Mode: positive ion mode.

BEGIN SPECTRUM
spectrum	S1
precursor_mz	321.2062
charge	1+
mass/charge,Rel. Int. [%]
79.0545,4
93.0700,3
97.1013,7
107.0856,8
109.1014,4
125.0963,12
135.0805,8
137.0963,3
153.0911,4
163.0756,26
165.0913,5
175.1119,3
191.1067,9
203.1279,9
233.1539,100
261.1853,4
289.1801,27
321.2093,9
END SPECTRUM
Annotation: Ion formula C19H29O4+; adduct and structure open. Elutes at 633 s.
Peaks:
- 97.1013: C7H13+
- 107.0856: C8H11+
- 125.0963: C8H13O+
- 135.0805: C9H11O+
- 163.0756: C10H11O2+
- 165.0913: C10H13O2+
- 191.1067: C12H15O2+
- 203.1279: C10H19O4+
- 233.1539: C15H21O2+
- 261.1853: C17H25O2+
- 289.1801: C18H25O3+
- 321.2093: C19H29O4+ (precursor)

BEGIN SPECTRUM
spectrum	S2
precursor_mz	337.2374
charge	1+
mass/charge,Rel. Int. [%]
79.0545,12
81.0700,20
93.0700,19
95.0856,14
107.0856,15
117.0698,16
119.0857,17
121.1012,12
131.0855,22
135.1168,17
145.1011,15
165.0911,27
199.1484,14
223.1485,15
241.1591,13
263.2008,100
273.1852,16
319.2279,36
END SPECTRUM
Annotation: Ion formula C20H33O4+; adduct and structure open. Elutes at 635 s.
Peaks:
- 79.0545: C6H7+
- 81.0700: C6H9+
- 93.0700: C7H9+
- 95.0856: C7H11+
- 107.0856: C8H11+
- 117.0698: C9H9+
- 119.0857: C9H11+
- 121.1012: C9H13+
- 131.0855: C10H11+
- 135.1168: C10H15+
- 145.1011: C11H13+
- 165.0911: C10H13O2+
- 223.1485: C17H19+
- 241.1591: C17H21O+
- 263.2008: C17H27O2+
- 273.1852: C18H25O2+
- 319.2279: C20H31O3+

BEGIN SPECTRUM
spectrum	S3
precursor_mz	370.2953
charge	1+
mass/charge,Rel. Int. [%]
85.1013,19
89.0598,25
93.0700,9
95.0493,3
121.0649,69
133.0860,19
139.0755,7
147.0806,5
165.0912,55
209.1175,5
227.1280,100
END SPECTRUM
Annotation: Ion C21H40NO4+, likely [M+NH4]+ of C21H36O4; structure open. Likely class: Phenol ethers. Elutes at 635 s.
Peaks:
- 85.1013: C6H13+
- 93.0700: C7H9+
- 121.0649: C8H9O+
- 139.0755: C8H11O2+
- 147.0806: C10H11O+
- 165.0912: C10H13O2+
- 227.1280: C12H19O4+
Candidates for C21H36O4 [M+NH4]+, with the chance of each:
- CCCCCCC(C)(C)c1ccc(OCCOCCOCCO)cc1, p=29%
- not listed, p=71%

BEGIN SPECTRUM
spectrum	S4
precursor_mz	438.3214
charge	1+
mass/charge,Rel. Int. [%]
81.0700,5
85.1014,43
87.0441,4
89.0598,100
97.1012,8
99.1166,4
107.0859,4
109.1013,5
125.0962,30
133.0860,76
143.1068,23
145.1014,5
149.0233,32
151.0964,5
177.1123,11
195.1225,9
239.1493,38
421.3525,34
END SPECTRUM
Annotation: Ion formula C25H44NO5+; adduct and structure open. Elutes at 641 s.
Peaks:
- 81.0700: C6H9+
- 85.1014: C6H13+
- 87.0441: C4H7O2+
- 97.1012: C7H13+
- 99.1166: C7H15+
- 107.0859: C8H11+
- 109.1013: C8H13+
- 125.0962: C8H13O+
- 143.1068: C8H15O2+
- 145.1014: C11H13+
- 149.0233: C8H5O3+
- 151.0964: C6H15O4+
- 195.1225: C8H19O5+

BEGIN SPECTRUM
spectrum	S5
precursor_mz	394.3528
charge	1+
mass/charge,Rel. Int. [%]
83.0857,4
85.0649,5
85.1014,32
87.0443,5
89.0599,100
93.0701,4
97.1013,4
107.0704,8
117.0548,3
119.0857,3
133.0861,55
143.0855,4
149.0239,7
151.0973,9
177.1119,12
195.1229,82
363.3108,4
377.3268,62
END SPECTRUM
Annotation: Ion C21H48NO5+, likely [M+NH4]+ of C21H44O5; structure open. Elutes at 644 s.
Peaks:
- 85.0649: C5H9O+
- 85.1014: C6H13+
- 87.0443: C4H7O2+
- 107.0704: C4H11O3+
- 151.0973: C6H15O4+
- 195.1229: C8H19O5+
- 377.3268: C21H45O5+
Candidates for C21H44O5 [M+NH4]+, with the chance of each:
- 2-[2-[2-(2-tridecoxyethoxy)ethoxy]ethoxy]ethanol, CCCCCCCCCCCCCOCCOCCOCCOCCO, p=39%
- 2-[2-[2-[2-(11-methyldodecoxy)ethoxy]ethoxy]ethoxy]ethanol, CC(C)CCCCCCCCCCOCCOCCOCCOCCO, p=11%
- CCCCCCCCCC(C)CCOCCOCCOCCOCCO (in silico), p=3%
- not listed, p=47%

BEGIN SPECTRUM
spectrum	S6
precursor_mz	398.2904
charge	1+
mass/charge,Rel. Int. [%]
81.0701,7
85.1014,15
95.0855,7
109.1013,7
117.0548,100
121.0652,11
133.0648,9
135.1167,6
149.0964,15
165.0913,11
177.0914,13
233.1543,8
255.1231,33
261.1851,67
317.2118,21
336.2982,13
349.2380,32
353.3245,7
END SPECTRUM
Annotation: Ion C22H40NO5+, likely [M+NH4]+ of C22H36O5; structure open. Elutes at 648 s.
Peaks:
- 81.0701: C6H9+
- 85.1014: C6H13+
- 95.0855: C7H11+
- 109.1013: C8H13+
- 117.0548: C5H9O3+
- 121.0652: C8H9O+
- 133.0648: C9H9O+
- 135.1167: C10H15+
- 149.0964: C10H13O+
- 165.0913: C10H13O2+
- 177.0914: C11H13O2+
- 255.1231: C13H19O5+
- 317.2118: C20H29O3+
- 349.2380: C21H33O4+

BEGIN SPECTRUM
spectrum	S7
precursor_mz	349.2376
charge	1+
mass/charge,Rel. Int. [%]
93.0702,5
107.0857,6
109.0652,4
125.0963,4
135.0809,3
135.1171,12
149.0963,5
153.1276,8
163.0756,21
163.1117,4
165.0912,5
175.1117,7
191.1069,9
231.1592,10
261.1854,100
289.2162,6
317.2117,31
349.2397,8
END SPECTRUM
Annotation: Ion formula C21H33O4+; adduct and structure open. Elutes at 649 s.
Peaks:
- 93.0702: C7H9+
- 107.0857: C8H11+
- 109.0652: C7H9O+
- 135.1171: C10H15+
- 149.0963: C10H13O+
- 153.1276: C10H17O+
- 163.0756: C10H11O2+
- 165.0912: C10H13O2+
- 175.1117: C12H15O+
- 191.1069: C12H15O2+
- 231.1592: C12H23O4+
- 261.1854: C17H25O2+
- 289.2162: C19H29O2+
- 317.2117: C20H29O3+
- 349.2397: C21H33O4+ (precursor)

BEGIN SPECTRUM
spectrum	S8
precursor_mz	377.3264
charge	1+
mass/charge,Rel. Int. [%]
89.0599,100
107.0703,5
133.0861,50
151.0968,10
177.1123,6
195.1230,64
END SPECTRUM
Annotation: Ion C21H45O5+, likely [M+H]+ of C21H44O5; structure open. Likely class: Organooxygen compounds. Elutes at 651 s.
Peaks:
- 107.0703: C4H11O3+
- 151.0968: C6H15O4+
- 195.1230: C8H19O5+
Candidates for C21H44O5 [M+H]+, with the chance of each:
- 2-[2-[2-(2-tridecoxyethoxy)ethoxy]ethoxy]ethanol, CCCCCCCCCCCCCOCCOCCOCCOCCO, p=46%
- 2-[2-[2-[2-(11-methyldodecoxy)ethoxy]ethoxy]ethoxy]ethanol, CC(C)CCCCCCCCCCOCCOCCOCCOCCO, p=3%
- not listed, p=51%

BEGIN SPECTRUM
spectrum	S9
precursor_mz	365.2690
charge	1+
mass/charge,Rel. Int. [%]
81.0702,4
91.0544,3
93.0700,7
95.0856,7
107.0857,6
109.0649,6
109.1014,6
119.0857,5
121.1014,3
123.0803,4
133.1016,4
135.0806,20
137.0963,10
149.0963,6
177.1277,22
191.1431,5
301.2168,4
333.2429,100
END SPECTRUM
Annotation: Ion formula C22H37O4+; adduct and structure open. Elutes at 654 s.
Peaks:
- 93.0700: C7H9+
- 95.0856: C7H11+
- 107.0857: C8H11+
- 109.0649: C7H9O+
- 109.1014: C8H13+
- 119.0857: C9H11+
- 133.1016: C10H13+
- 135.0806: C9H11O+
- 137.0963: C9H13O+
- 149.0963: C10H13O+
- 177.1277: C12H17O+
- 191.1431: C13H19O+
- 301.2168: C20H29O2+
- 333.2429: C21H33O3+

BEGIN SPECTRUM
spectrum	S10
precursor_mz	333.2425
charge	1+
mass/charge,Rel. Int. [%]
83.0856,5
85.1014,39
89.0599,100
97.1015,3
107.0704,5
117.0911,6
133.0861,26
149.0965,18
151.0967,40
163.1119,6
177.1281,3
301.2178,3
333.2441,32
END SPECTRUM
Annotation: Ion formula C21H33O3+; adduct and structure open. May be an in-source fragment of S9. Elutes at 656 s.
Peaks:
- 83.0856: C6H11+
- 85.1014: C6H13+
- 107.0704: C4H11O3+
- 117.0911: C6H13O2+
- 149.0965: C10H13O+
- 163.1119: C11H15O+
- 333.2441: C21H33O3+ (precursor)

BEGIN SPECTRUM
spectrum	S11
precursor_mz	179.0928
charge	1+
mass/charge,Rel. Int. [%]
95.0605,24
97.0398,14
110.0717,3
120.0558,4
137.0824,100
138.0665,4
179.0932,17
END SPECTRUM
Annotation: Ion formula C8H11N4O+; adduct and structure open. Elutes at 669 s.
Peaks:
- 95.0605: C5H7N2+
- 97.0398: C4H5N2O+
- 137.0824: C6H9N4+
- 138.0665: C6H8N3O+
- 179.0932: C8H11N4O+ (precursor)

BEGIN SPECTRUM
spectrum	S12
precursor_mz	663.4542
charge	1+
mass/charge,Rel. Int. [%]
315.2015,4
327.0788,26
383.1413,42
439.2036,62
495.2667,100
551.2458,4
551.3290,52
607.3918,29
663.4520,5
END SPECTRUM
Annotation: Level 2: Tris(2,4-di-tert-butylphenyl)phosphate | C42H63O4P | [M+H]+ | CC(C)(C)c1ccc(OP(=O)(Oc2ccc(C(C)(C)C)cc2C(C)(C)C)Oc2ccc(C(C)(C)C)cc2C(C)(C)C)c(C(C)(C)C)c1. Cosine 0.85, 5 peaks. Elutes at 673 s.
Peaks:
- 383.1413: C22H24O4P+
- 439.2036: C26H32O4P+
- 495.2667: C30H40O4P+
- 551.3290: C34H48O4P+
- 607.3918: C38H56O4P+
- 663.4520: C42H64O4P+ (precursor)

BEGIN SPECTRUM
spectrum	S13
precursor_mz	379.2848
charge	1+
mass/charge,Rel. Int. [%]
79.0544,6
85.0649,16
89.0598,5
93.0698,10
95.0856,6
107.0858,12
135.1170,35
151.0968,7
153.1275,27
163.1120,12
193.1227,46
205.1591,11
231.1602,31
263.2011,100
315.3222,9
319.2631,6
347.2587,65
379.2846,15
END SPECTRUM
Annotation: Ion C23H39O4+, likely [M+H]+ of C23H38O4; structure open. Elutes at 677 s.
Peaks:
- 79.0544: C6H7+
- 85.0649: C5H9O+
- 93.0698: C7H9+
- 95.0856: C7H11+
- 107.0858: C8H11+
- 135.1170: C10H15+
- 151.0968: C6H15O4+
- 153.1275: C10H17O+
- 163.1120: C11H15O+
- 193.1227: C12H17O2+
- 205.1591: C14H21O+
- 231.1602: C12H23O4+
- 263.2011: C17H27O2+
- 319.2631: C21H35O2+
- 347.2587: C22H35O3+
- 379.2846: C23H39O4+ (precursor)

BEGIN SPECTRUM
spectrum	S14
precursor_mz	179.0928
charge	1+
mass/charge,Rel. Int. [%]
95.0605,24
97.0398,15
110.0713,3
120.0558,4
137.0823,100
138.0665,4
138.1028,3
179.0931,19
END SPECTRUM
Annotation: Ion formula C8H11N4O+; adduct and structure open. Elutes at 698 s.
Peaks:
- 95.0605: C5H7N2+
- 97.0398: C4H5N2O+
- 137.0823: C6H9N4+
- 138.0665: C6H8N3O+
- 179.0931: C8H11N4O+ (precursor)

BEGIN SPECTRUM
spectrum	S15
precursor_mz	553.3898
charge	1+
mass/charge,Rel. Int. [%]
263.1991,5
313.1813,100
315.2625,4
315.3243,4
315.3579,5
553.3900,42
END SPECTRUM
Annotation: Unknown. Elutes at 779 s.

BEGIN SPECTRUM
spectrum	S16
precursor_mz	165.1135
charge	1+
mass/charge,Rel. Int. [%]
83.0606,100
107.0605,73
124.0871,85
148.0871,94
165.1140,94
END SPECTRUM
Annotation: Ion formula C8H13N4+; adduct and structure open. Elutes at 779 s.
Peaks:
- 83.0606: C4H7N2+
- 107.0605: C6H7N2+
- 124.0871: C6H10N3+
- 148.0871: C8H10N3+
- 165.1140: C8H13N4+ (precursor)

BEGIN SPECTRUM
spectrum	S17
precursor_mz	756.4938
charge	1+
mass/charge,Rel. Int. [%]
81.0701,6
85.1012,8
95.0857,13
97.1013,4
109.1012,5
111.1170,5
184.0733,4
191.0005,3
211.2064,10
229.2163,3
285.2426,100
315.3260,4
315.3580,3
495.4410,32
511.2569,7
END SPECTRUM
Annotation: Fragments are those of a sulfoquinovosyldiacylglycerol. Mass fits SQDG 14:0_14:0, C37H70O12S, as [M+NH4]+. Elutes at 781 s.
Peaks:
- 81.0701: C6H9+
- 85.1012: C6H13+
- 95.0857: C7H11+
- 109.1012: C8H13+
- 111.1170: C8H15+
- 211.2064: C14H27O+
- 285.2426: C17H33O3+
- 495.4410: C31H59O4+
- 511.2569: C23H43O10S+

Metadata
Source given for the study: Ocean Environmental Samples
Mass spectrometer: Q Exactive
Method: Q Exactive
Project: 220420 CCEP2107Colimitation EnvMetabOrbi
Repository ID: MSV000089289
